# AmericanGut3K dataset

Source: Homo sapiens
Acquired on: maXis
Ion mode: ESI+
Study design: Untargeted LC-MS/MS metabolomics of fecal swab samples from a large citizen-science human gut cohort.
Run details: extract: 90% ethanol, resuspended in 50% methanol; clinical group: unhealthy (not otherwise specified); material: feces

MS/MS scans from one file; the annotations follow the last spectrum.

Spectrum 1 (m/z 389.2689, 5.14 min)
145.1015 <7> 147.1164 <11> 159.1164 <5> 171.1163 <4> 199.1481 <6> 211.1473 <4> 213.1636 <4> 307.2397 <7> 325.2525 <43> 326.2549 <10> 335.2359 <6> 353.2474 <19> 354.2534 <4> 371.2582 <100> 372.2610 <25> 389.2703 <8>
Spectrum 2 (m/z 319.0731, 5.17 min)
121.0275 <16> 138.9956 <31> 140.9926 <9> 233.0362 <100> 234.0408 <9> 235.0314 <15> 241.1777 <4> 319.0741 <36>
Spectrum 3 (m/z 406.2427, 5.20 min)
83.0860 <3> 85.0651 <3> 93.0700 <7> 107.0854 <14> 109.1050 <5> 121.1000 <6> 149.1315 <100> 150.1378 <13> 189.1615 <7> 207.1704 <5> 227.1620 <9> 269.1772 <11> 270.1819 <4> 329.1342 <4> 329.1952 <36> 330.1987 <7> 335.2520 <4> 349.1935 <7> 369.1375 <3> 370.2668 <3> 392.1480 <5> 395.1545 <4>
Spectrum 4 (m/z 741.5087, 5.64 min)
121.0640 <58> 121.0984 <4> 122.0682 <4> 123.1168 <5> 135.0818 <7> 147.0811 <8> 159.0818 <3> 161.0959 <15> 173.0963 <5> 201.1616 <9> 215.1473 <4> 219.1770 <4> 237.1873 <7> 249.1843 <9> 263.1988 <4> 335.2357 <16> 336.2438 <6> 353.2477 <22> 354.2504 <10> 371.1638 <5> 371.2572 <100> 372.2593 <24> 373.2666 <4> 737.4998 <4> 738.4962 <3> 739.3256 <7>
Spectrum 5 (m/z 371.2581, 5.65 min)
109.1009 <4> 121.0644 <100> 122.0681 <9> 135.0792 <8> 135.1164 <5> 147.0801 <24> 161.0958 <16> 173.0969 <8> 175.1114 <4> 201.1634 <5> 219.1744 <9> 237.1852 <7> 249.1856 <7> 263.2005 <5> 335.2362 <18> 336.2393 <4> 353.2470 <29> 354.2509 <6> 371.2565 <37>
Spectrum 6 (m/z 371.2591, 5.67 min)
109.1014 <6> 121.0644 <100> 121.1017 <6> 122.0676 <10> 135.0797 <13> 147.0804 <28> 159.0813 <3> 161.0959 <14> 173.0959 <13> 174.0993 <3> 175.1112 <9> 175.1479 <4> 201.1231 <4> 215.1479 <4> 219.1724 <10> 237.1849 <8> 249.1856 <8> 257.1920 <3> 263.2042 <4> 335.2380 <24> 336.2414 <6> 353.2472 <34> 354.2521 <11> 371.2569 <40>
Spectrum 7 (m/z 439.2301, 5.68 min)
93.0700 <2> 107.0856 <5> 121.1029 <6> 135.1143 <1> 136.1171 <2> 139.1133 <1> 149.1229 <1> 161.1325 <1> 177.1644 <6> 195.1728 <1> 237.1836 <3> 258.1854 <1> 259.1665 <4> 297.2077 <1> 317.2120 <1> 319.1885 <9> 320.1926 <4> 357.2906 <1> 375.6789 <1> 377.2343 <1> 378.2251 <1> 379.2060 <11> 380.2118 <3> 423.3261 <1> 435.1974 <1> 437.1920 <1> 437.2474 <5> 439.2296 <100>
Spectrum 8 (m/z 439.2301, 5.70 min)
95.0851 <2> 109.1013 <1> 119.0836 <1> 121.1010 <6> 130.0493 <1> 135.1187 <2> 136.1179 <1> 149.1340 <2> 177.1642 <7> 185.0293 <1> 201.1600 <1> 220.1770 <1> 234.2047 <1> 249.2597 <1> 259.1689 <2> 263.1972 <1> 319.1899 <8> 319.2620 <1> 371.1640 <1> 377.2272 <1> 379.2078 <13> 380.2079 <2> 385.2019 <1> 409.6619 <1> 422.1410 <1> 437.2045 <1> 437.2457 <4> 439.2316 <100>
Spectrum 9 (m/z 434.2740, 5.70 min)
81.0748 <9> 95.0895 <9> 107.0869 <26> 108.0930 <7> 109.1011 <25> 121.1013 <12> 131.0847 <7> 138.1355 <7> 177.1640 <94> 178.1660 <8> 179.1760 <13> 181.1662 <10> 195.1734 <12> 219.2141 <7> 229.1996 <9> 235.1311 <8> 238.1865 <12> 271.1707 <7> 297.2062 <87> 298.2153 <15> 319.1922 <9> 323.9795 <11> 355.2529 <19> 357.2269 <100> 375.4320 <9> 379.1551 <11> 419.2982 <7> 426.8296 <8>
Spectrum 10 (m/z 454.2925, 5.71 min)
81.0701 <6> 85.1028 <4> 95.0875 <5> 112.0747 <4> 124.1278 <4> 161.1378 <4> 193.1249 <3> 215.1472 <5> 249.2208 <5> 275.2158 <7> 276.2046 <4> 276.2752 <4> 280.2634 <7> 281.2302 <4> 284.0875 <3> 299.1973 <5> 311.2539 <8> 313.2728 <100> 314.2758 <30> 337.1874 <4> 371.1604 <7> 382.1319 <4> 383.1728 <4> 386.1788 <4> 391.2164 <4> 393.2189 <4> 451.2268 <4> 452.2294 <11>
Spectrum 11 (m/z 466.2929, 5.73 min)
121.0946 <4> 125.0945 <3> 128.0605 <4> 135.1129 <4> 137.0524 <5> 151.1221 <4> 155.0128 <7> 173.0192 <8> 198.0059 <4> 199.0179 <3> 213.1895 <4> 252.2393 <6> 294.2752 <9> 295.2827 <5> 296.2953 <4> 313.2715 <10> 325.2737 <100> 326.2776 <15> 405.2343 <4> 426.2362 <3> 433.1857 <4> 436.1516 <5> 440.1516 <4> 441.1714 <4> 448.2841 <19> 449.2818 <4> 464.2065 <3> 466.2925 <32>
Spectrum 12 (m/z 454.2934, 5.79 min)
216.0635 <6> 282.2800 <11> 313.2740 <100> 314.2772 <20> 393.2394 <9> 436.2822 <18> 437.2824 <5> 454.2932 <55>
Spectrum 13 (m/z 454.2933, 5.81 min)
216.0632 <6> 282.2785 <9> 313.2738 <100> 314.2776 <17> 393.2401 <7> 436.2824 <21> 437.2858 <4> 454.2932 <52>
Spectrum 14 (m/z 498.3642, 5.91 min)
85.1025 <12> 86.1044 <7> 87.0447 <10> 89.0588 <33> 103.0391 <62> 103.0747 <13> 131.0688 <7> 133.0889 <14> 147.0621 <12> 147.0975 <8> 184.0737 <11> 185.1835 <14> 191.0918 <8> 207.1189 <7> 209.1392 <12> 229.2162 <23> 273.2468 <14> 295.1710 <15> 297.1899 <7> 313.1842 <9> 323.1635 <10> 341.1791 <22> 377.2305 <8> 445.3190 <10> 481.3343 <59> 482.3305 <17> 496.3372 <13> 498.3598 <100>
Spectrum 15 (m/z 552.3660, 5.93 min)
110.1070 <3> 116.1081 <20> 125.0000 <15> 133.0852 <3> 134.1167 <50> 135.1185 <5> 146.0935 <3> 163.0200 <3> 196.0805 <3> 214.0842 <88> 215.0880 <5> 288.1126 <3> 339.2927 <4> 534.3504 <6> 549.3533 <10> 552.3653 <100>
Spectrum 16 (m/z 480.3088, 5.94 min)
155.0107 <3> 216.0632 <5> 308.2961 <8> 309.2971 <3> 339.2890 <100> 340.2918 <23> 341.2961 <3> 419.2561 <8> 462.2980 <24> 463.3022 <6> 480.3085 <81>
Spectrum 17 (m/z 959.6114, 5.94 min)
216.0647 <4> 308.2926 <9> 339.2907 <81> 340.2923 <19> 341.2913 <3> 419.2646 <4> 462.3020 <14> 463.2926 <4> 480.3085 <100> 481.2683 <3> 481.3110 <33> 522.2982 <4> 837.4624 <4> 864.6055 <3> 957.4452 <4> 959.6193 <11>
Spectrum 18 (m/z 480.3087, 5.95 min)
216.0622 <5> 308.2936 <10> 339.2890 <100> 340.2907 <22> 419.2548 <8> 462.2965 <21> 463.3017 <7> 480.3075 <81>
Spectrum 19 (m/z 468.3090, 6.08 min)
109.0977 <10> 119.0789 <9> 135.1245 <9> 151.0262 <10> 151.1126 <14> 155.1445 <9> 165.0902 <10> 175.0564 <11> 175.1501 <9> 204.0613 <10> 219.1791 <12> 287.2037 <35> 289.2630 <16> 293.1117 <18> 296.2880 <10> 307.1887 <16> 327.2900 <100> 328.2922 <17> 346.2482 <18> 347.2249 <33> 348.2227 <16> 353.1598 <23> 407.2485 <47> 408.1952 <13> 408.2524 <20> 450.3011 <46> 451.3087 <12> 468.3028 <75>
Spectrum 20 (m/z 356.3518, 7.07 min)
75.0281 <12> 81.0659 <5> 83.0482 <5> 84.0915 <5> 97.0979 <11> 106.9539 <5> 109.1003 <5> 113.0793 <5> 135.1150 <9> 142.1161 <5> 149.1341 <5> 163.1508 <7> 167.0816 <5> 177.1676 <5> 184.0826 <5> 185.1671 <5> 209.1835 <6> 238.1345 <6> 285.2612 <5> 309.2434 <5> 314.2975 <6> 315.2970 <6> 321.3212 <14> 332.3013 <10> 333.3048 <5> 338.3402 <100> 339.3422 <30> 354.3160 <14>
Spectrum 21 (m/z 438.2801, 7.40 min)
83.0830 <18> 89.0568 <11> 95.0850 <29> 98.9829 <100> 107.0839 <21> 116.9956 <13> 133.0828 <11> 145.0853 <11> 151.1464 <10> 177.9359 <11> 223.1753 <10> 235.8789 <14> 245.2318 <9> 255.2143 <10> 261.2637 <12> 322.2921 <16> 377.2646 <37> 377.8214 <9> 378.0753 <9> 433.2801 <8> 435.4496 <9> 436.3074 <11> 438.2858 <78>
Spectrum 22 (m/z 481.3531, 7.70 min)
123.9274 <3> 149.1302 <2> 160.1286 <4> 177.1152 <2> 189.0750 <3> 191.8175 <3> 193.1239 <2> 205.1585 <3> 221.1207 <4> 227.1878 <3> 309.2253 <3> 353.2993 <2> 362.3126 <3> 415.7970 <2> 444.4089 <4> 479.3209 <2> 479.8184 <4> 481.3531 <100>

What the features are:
1 (389.2689): Ion formula C24H37O4+; adduct and structure open. Likely class: Steroids and steroid derivatives.
Annotated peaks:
- m/z 389.2703 C24H37O4+ precursor
- m/z 371.2582 C24H35O3+ loss of H2O
- m/z 353.2474 C24H33O2+ loss of 2 H2O
- m/z 335.2359 C24H31O+ loss of 3 H2O
- m/z 325.2525 C23H33O+ loss of CH2O2 + H2O
- m/z 307.2397 C23H31+ loss of CH6O4
- m/z 213.1636 C16H21+ loss of C8H16O4
- m/z 199.1481 C15H19+ loss of C9H18O4
- m/z 159.1164 C12H15+
- m/z 147.1164 C11H15+
- m/z 145.1015 C11H13+
2 (319.0731): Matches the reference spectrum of Fenofibric acid. Formula C17H15ClO4, ion [M+H]+, structure CC(C)(Oc1ccc(C(=O)c2ccc(Cl)cc2)cc1)C(=O)O.
Annotated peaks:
- m/z 319.0741 C17H16ClO4+ precursor
- m/z 235.0314 C16H8Cl+ loss of CH8O4
- m/z 233.0362 C13H10ClO2+ loss of C4H6O2
- m/z 121.0275 C7H5O2+ loss of C10H11ClO2
3 (406.2427): Ion C19H36NO8+, likely [M+NH4]+ of C19H32O8; structure open.
Annotated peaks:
- m/z 329.1952 C17H29O6+ loss of C2H7NO2
- m/z 269.1772 C18H23NO+•
- m/z 149.1315 C11H17+
- m/z 121.1000 C9H13+
- m/z 107.0854 C8H11+
- m/z 93.0700 C7H9+
4 (741.5087): Ion formula C48H69O6+; adduct and structure open.
Annotated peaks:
- m/z 371.2572 C24H35O3+
- m/z 371.1638 C25H23O3+
- m/z 353.2477 C24H33O2+
- m/z 335.2357 C24H31O+
- m/z 263.1988 C17H27O2+
- m/z 249.1843 C16H25O2+
- m/z 173.0963 C12H13O+
- m/z 161.0959 C11H13O+
- m/z 147.0811 C10H11O+
- m/z 123.1168 C9H15+
- m/z 121.0640 C8H9O+
5 (371.2581): Ion formula C24H35O3+; adduct and structure open. Likely class: Steroids and steroid derivatives.
Annotated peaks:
- m/z 371.2565 C24H35O3+ precursor
- m/z 353.2470 C24H33O2+ loss of H2O
- m/z 335.2362 C24H31O+ loss of 2 H2O
- m/z 263.2005 C17H27O2+ loss of C7H8O
- m/z 249.1856 C16H25O2+ loss of C8H10O
- m/z 237.1852 C15H25O2+ loss of C9H10O
- m/z 219.1744 C15H23O+ loss of C9H12O2
- m/z 201.1634 C15H21+ loss of C9H14O3
- m/z 161.0958 C11H13O+
- m/z 147.0801 C10H11O+
- m/z 135.1164 C10H15+
- m/z 135.0792 C9H11O+
- m/z 121.0644 C8H9O+
6 (371.2591): Ion formula C24H35O3+; adduct and structure open. Likely class: Steroids and steroid derivatives.
Annotated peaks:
- m/z 371.2569 C24H35O3+ precursor
- m/z 353.2472 C24H33O2+ loss of H2O
- m/z 335.2380 C24H31O+ loss of 2 H2O
- m/z 249.1856 C16H25O2+ loss of C8H10O
- m/z 237.1849 C15H25O2+ loss of C9H10O
- m/z 175.1479 C13H19+ loss of C11H16O3
- m/z 175.1112 C12H15O+ loss of C12H20O2
- m/z 173.0959 C12H13O+ loss of C12H22O2
- m/z 161.0959 C11H13O+
- m/z 147.0804 C10H11O+
- m/z 135.0797 C9H11O+
- m/z 121.1017 C9H13+
- m/z 121.0644 C8H9O+
- m/z 109.1014 C8H13+
7 (439.2301): Ion C21H36NaO8+, likely [M+Na]+ of C21H36O8; structure open. Likely class: Carboxylic acids and derivatives.
Annotated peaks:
- m/z 439.2296 C21H36NaO8+ precursor
- m/z 379.2060 C19H32NaO6+ loss of C2H4O2
- m/z 317.2120 C20H29O3+ loss of CH7NaO5
- m/z 259.1665 C15H24NaO2+ loss of C6H12O6
- m/z 237.1836 C15H25O2+
- m/z 195.1728 C13H23O+
- m/z 177.1644 C13H21+
- m/z 161.1325 C12H17+
- m/z 107.0856 C8H11+
- m/z 93.0700 C7H9+
8 (439.2301): Ion C21H36NaO8+, likely [M+Na]+ of C21H36O8; structure open. Likely class: Carboxylic acids and derivatives.
Annotated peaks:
- m/z 439.2316 C21H36NaO8+ precursor
- m/z 379.2078 C19H32NaO6+ loss of C2H4O2
- m/z 377.2272 C20H34NaO5+ loss of CH2O3
- m/z 319.1899 C19H27O4+ loss of C2H9NaO4
- m/z 263.1972 C15H28NaO2+ loss of C6H8O6
- m/z 185.0293 C4H9O8+
- m/z 177.1642 C13H21+
- m/z 121.1010 C9H13+
- m/z 109.1013 C8H13+
- m/z 95.0851 C7H11+
9 (434.2740): Ion C21H40NO8+, likely [M+NH4]+ of C21H36O8; structure open. Likely class: Carboxylic acids and derivatives.
Possible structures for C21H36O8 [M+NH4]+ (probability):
- [7-acetyloxy-4,4-bis(3-acetyloxypropyl)heptyl] acetate, CC(=O)OCCCC(CCCOC(C)=O)(CCCOC(C)=O)CCCOC(C)=O: 7%
- [(2S,3S,4R)-2,3,4-triacetyloxytridecyl] acetate, CCCCCCCCCC(OC(C)=O)C(OC(C)=O)C(COC(C)=O)OC(C)=O: 5%
- none of these: 88%
Annotated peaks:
- m/z 357.2269 C19H33O6+ loss of C2H7NO2
- m/z 298.2153 C20H28NO+ loss of CH12O7
- m/z 297.2062 C17H29O4+ loss of C4H11NO4
- m/z 235.1311 C14H19O3+ loss of C7H21NO5
- m/z 195.1734 C13H23O+
- m/z 177.1640 C13H21+
- m/z 131.0847 C10H11+
- m/z 121.1013 C9H13+
- m/z 109.1011 C8H13+
10 (454.2925): LPE 16:0, C21H44NO7P, [M+H]+; lysophosphatidylethanolamine by its class-specific fragments.
Annotated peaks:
- m/z 313.2728 C19H37O3+ loss of C2H8NO4P
- m/z 299.1973 C13H32O5P+ loss of C8H13NO2
- m/z 280.2634 C18H34NO+ loss of C3H11O6P
- m/z 249.2208 C17H29O+
- m/z 81.0701 C6H9+
11 (466.2929): lysophosphatidylethanolamine; LPE 17:1; C22H44NO7P; [M+H]+.
Annotated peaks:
- m/z 466.2925 C22H45NO7P+ precursor
- m/z 448.2841 C22H43NO6P+ loss of H2O
- m/z 325.2737 C20H37O3+ loss of C2H8NO4P
- m/z 313.2715 C19H37O3+ loss of C3H8NO4P
- m/z 296.2953 C19H38NO+ loss of C3H7O6P
12 (454.2934): [M+H]+ of LPE 16:0, C21H44NO7P (rule-based lipid annotation).
Annotated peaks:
- m/z 454.2932 C21H45NO7P+ precursor
- m/z 436.2822 C21H43NO6P+ loss of H2O
- m/z 393.2394 C19H38O6P+ loss of C2H7NO
- m/z 313.2740 C19H37O3+ loss of C2H8NO4P
- m/z 282.2800 C18H36NO+ loss of C3H9O6P
- m/z 216.0635 C5H15NO6P+
13 (454.2933): [M+H]+ of LPE 16:0, C21H44NO7P (rule-based lipid annotation).
Annotated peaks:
- m/z 454.2932 C21H45NO7P+ precursor
- m/z 436.2824 C21H43NO6P+ loss of H2O
- m/z 393.2401 C19H38O6P+ loss of C2H7NO
- m/z 313.2738 C19H37O3+ loss of C2H8NO4P
- m/z 282.2785 C18H36NO+ loss of C3H9O6P
- m/z 216.0632 C5H15NO6P+
14 (498.3642): Ion formula C24H52NO9+; adduct and structure open. Likely class: Carboxylic acids and derivatives.
Annotated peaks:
- m/z 498.3598 C24H52NO9+ precursor
- m/z 482.3305 C23H48NO9+ loss of CH4
- m/z 481.3343 C24H49O9+ loss of NH3
- m/z 341.1791 C14H29O9+ loss of C10H23N
- m/z 313.1842 C13H29O8+ loss of C11H23NO
- m/z 297.1899 C13H29O7+
- m/z 229.2162 C14H29O2+
- m/z 209.1392 C9H21O5+
- m/z 191.0918 C8H15O5+
- m/z 184.0737 C9H12O4+•
- m/z 103.0747 C5H11O2+
- m/z 103.0391 C4H7O3+
- m/z 89.0588 C4H9O2+
- m/z 87.0447 C4H7O2+
15 (552.3660): Ion C27H55NO8P+, likely [M+H]+ of C27H54NO8P; structure open.
Annotated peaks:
- m/z 552.3653 C27H55NO8P+ precursor
- m/z 214.0842 C6H17NO5P+
- m/z 134.1167 C6H16NO2+
- m/z 125.0000 C2H6O4P+
16 (480.3088): lysophosphatidylethanolamine; LPE 18:1; C23H46NO7P; [M+H]+.
Annotated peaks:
- m/z 480.3085 C23H47NO7P+ precursor
- m/z 462.2980 C23H45NO6P+ loss of H2O
- m/z 419.2561 C21H40O6P+ loss of C2H7NO
- m/z 339.2890 C21H39O3+ loss of C2H8NO4P
- m/z 308.2961 C20H38NO+ loss of C3H9O6P
- m/z 216.0632 C5H15NO6P+
17 (959.6114): Ion formula C46H93N2O14P2+; adduct and structure open. Likely class: Glycerophospholipids.
Annotated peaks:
- m/z 308.2926 C20H38NO+
- m/z 216.0647 C12H10NO3+
18 (480.3087): lysophosphatidylethanolamine; LPE 18:1; C23H46NO7P; [M+H]+.
Annotated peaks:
- m/z 480.3075 C23H47NO7P+ precursor
- m/z 462.2965 C23H45NO6P+ loss of H2O
- m/z 419.2548 C21H40O6P+ loss of C2H7NO
- m/z 339.2890 C21H39O3+ loss of C2H8NO4P
- m/z 308.2936 C20H38NO+ loss of C3H9O6P
- m/z 216.0622 C5H15NO6P+
19 (468.3090): Fragments are those of a lysophosphatidylethanolamine. Mass fits LPE 17:0, C22H46NO7P, as [M+H]+.
Annotated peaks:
- m/z 468.3028 C22H47NO7P+ precursor
- m/z 346.2482 C18H37NO3P+ loss of C4H10O4
- m/z 327.2900 C20H39O3+ loss of C2H8NO4P
- m/z 165.0902 C10H13O2+
20 (356.3518): Ion formula C22H46NO2+; adduct and structure open.
Annotated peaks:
- m/z 338.3402 C22H44NO+ loss of H2O
- m/z 109.1003 C8H13+
- m/z 83.0482 C5H7O+
21 (438.2801): No annotation.
22 (481.3531): Unassigned.
